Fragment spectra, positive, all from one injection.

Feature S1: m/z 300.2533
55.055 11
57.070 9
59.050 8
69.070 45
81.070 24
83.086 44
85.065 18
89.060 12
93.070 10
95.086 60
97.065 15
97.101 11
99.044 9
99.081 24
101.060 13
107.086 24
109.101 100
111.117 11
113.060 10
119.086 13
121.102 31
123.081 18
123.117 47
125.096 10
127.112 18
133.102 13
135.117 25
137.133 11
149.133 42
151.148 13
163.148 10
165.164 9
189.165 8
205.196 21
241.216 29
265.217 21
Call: Fragments: 109.101 C8H13+, 95.086 C7H11+. The ion is C17H34NO3+. RT = 4.9 min

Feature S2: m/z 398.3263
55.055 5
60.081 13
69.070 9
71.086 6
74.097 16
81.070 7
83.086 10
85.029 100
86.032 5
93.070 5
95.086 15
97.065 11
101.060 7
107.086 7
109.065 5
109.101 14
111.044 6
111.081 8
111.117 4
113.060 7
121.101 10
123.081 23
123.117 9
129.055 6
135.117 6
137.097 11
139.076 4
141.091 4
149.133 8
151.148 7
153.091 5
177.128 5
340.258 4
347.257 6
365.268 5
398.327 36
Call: The ion is C23H44NO4+. RT = 5.0 min

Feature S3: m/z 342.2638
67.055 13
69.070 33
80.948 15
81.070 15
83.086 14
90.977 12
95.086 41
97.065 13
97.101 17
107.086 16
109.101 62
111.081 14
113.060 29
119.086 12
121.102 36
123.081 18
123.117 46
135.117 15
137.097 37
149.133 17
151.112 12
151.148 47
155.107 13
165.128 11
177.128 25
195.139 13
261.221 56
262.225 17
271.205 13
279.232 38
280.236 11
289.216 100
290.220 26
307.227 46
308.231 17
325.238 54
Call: Peaks explained: 289.216 C19H29O2+, 261.221 C18H29O+, 109.101 C8H13+. The ion is C19H36NO4+. RT = 5.1 min

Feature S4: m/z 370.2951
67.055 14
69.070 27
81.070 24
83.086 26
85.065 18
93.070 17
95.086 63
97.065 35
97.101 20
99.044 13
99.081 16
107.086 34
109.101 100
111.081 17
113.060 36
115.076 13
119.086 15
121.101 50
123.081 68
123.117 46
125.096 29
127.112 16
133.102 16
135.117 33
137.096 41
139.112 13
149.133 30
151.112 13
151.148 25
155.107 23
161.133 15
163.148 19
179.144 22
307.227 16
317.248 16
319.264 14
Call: Fragments: 123.117 C9H15+, 113.060 C6H9O2+, 109.101 C8H13+, 95.086 C7H11+. The ion is C21H40NO4+. RT = 5.1 min

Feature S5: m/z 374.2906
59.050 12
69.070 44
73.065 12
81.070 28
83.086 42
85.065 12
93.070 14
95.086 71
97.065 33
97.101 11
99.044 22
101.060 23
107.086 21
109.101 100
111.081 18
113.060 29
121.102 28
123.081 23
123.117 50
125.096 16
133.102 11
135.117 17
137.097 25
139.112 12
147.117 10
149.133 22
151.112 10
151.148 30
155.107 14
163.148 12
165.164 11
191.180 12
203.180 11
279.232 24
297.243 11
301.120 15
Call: Assigned ions: 123.117 C9H15+, 109.101 C8H13+, 95.086 C7H11+, 69.070 C5H9+. C20H40NO5+; most likely C20H36O5 as [M+NH4]+. No structure assigned. RT = 5.1 min

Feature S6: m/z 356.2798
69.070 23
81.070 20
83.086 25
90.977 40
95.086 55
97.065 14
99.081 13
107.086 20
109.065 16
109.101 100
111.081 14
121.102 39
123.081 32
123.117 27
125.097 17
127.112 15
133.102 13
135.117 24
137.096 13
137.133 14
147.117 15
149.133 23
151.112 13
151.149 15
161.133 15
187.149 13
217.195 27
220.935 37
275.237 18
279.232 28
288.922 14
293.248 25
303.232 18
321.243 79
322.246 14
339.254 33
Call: Fragment formulas: 321.243 C20H33O3+, 109.101 C8H13+, 95.086 C7H11+. The ion is C20H38NO4+. RT = 5.1 min

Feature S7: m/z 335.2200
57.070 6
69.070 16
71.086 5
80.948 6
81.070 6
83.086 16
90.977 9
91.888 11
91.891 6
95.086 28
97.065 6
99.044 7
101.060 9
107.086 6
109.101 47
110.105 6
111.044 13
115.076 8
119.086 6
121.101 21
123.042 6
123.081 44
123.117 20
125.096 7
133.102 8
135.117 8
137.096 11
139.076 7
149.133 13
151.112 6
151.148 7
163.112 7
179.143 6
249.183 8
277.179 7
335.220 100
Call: The ion is C18H32NaO4+. Another ion of the same compound would help confirm this. RT = 5.1 min

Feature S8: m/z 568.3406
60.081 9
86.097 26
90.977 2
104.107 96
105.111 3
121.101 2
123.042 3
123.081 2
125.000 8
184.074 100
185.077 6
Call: Fragment formulas: 184.074 C5H15NO4P+, 125.000 C2H6O4P+, 104.107 C5H14NO+, 86.097 C5H12N+, 60.081 C3H10N+. [M+H]+ of LPC 22:6, C30H50NO7P (rule-based lipid annotation). RT = 5.1 min

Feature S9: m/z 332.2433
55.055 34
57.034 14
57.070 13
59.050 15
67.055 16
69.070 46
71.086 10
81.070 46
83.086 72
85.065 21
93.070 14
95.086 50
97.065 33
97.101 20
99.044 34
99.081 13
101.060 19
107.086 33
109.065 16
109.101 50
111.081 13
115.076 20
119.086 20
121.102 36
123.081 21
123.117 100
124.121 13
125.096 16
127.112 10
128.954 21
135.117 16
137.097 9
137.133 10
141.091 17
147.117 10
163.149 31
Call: Fragments: 123.117 C9H15+, 109.101 C8H13+, 95.086 C7H11+, 83.086 C6H11+, 81.070 C6H9+, 69.070 C5H9+. C17H34NO5+; most likely C17H30O5 as [M+NH4]+. No structure assigned. RT = 5.1 min

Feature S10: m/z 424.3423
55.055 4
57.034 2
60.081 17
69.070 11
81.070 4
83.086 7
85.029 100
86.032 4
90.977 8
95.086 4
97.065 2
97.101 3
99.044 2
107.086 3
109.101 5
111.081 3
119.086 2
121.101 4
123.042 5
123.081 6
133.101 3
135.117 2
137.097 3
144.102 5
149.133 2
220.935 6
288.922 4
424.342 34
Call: Main product ions: 85.029 C4H5O2+, 83.086 C6H11+, 69.070 C5H9+, 60.081 C3H10N+. The ion is C25H46NO4+. Class: Fatty Acyls. RT = 5.2 min

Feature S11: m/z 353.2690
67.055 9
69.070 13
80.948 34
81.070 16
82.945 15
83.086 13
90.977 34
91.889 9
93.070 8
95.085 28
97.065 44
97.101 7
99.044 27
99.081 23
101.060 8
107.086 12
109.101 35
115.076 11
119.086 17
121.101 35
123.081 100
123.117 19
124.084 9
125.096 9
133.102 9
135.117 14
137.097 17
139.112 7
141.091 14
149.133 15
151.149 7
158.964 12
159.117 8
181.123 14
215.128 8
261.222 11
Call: Peaks explained: 109.101 C8H13+, 99.044 C5H7O2+, 97.065 C6H9O+, 95.085 C7H11+. The ion is C21H37O4+. RT = 5.2 min

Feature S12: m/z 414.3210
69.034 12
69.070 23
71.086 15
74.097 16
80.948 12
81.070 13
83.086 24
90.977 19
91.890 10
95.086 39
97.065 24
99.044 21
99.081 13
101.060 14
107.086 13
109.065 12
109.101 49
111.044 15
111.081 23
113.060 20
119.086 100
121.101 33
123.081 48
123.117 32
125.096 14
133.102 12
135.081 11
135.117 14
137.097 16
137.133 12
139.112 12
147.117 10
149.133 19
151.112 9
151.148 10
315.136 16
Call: Main product ions: 123.117 C9H15+, 119.086 C9H11+, 109.101 C8H13+, 97.065 C6H9O+, 95.086 C7H11+, 83.086 C6H11+. C23H44NO5+; most likely C23H40O5 as [M+NH4]+. No structure assigned. RT = 5.2 min

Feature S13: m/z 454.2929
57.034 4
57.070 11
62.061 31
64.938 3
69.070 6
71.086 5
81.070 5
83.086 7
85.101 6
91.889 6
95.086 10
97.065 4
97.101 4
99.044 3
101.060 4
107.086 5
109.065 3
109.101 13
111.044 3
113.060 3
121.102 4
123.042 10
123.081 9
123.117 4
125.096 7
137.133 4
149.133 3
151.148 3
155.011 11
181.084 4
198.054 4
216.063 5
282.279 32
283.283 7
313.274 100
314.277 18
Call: Peaks explained: 313.274 C19H37O3+, 282.279 C18H36NO+, 155.011 C3H8O5P+, 109.101 C8H13+, 62.061 C2H8NO+, 57.070 C4H9+. [M+H]+ of LPE 16:0, C21H44NO7P (rule-based lipid annotation). RT = 5.2 min

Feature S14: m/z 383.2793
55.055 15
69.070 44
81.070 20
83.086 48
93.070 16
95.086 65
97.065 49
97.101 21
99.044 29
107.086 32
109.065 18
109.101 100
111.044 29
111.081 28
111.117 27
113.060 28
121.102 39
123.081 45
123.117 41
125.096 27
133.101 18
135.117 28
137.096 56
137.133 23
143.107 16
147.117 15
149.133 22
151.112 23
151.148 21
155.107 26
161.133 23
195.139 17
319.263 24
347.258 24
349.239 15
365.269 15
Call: Fragment formulas: 109.101 C8H13+, 97.065 C6H9O+, 95.086 C7H11+. The ion is C22H39O5+. RT = 5.2 min

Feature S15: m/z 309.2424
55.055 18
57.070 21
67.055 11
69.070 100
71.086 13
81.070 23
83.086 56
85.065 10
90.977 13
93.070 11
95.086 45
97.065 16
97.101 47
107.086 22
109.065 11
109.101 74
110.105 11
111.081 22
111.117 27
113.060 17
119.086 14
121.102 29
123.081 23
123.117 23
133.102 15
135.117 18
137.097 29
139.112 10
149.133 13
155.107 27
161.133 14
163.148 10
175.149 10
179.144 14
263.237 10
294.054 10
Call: Main product ions: 109.101 C8H13+, 83.086 C6H11+, 69.070 C5H9+. The ion is C19H33O3+. RT = 5.2 min

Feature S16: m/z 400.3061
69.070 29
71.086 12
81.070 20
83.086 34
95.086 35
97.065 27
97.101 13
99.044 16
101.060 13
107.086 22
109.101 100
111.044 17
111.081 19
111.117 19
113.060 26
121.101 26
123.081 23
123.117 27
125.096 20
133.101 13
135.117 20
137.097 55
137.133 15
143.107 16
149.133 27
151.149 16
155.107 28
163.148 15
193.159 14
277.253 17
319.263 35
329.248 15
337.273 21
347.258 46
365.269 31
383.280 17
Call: The ion is C22H42NO5+. RT = 5.2 min

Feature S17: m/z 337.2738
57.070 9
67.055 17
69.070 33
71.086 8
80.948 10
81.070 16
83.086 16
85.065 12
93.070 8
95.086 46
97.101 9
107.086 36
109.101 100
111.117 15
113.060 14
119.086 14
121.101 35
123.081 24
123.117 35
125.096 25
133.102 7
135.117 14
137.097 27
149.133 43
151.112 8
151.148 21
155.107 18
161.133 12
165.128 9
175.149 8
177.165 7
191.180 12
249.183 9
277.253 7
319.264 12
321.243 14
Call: Fragments: 149.133 C11H17+, 109.101 C8H13+, 107.086 C8H11+, 95.086 C7H11+. The ion is C21H37O3+. May be an in-source fragment of S16. RT = 5.2 min

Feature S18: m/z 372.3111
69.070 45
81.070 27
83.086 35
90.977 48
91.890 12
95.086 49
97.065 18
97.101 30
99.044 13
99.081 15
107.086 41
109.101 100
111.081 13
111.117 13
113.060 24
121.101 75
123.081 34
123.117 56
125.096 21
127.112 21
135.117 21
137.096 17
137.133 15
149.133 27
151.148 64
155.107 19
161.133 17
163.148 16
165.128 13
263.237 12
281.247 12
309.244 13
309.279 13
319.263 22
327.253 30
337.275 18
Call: Assigned ions: 151.148 C11H19+, 109.101 C8H13+. The ion is C21H42NO4+. RT = 5.3 min

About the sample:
Organism or sample type: Mus musculus
Acquired on: Q Exactive
Preparation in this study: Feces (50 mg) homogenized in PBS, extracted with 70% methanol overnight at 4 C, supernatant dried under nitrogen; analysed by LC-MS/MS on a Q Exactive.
Run details: treatment: mono-colonized with Lactobacillus reuteri; material: feces
Title: Mono-Colonized GF Reporter Mice
Tags: Germ-free, Mouse
Accession: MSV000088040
